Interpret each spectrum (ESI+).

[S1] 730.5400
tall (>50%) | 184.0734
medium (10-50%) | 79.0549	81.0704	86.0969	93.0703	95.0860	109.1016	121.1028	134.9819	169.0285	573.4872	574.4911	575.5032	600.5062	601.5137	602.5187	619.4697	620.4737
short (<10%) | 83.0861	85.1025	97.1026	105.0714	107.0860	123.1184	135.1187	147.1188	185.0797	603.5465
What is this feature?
Lipid: PC 32:2 (C40H76NO8P, [M+H]+). Only the total of carbons and double bonds is known. Eluted at 347 s.
Peak assignments: 79.0549 C6H7+ | 81.0704 C6H9+ | 83.0861 C6H11+ | 86.0969 C5H12N+ | 93.0703 C7H9+ | 95.0860 C7H11+ | 107.0860 C8H11+ | 109.1016 C8H13+ | 184.0734 C5H15NO4P+ | 573.4872 C37H65O4+ | 575.5032 C37H67O4+ | 619.4697 C34H68O7P+

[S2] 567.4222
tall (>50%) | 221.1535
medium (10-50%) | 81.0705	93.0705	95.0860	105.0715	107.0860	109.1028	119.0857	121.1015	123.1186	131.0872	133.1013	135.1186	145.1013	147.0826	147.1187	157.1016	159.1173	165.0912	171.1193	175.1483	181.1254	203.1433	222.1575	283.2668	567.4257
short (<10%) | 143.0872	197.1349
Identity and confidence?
The ion is C40H55O2+. Class: Prenol lipids. Confidence 0.93. Eluted at 355 s.
Peak assignments: 81.0705 C6H9+ | 93.0705 C7H9+ | 95.0860 C7H11+ | 107.0860 C8H11+ | 119.0857 C9H11+ | 121.1015 C9H13+ | 133.1013 C10H13+ | 145.1013 C11H13+ | 157.1016 C12H13+ | 159.1173 C12H15+ | 165.0912 C10H13O2+ | 175.1483 C13H19+ | 203.1433 C14H19O+ | 221.1535 C14H21O2+ | 567.4257 precursor

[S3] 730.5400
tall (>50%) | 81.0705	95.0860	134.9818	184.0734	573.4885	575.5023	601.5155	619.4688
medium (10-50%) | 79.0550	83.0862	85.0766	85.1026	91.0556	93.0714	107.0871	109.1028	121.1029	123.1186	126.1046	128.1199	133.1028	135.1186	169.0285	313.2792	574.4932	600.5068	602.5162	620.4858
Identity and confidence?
Lipid: PC 32:2 (C40H76NO8P, [M+H]+). Sum composition; the individual chains are not resolved. Eluted at 368 s.
Peak assignments: 79.0550 C6H7+ | 81.0705 C6H9+ | 83.0862 C6H11+ | 95.0860 C7H11+ | 184.0734 C5H15NO4P+ | 573.4885 C37H65O4+ | 575.5023 C37H67O4+ | 619.4688 C34H68O7P+

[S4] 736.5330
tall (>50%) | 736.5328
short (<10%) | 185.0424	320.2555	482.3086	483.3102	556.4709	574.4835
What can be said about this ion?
C40H75NNaO9+; most likely C40H75NO9 as [M+Na]+. No structure assigned. Class: Sphingolipids. Confidence 0.92. Eluted at 381 s.
Peak assignments: 185.0424 C6H10NaO5+ | 320.2555 C18H35NNaO2+ | 482.3086 C24H45NNaO7+ | 556.4709 C34H63NNaO3+ | 736.5328 precursor

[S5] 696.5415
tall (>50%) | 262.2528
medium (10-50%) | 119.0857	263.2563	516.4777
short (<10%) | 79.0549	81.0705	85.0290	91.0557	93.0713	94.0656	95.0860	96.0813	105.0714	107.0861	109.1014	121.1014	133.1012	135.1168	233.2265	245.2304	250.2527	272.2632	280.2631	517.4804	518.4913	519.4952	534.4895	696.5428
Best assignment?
The ion is C40H74NO8+. Class: Sphingolipids. Confidence 1.00. Eluted at 382 s.
Peak assignments: 81.0705 C6H9+ | 94.0656 C6H8N+ | 95.0860 C7H11+ | 119.0857 C9H11+ | 121.1014 C9H13+ | 250.2527 C17H32N+ | 262.2528 C18H32N+ | 280.2631 C18H34NO+ | 516.4777 C34H62NO2+ | 696.5428 precursor

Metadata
Source: Zea mays
Acquired on: Q-Exactive
Method: Q-Exactive LC-MS/MS
Health: healthy
Data set: 3D-Maize I
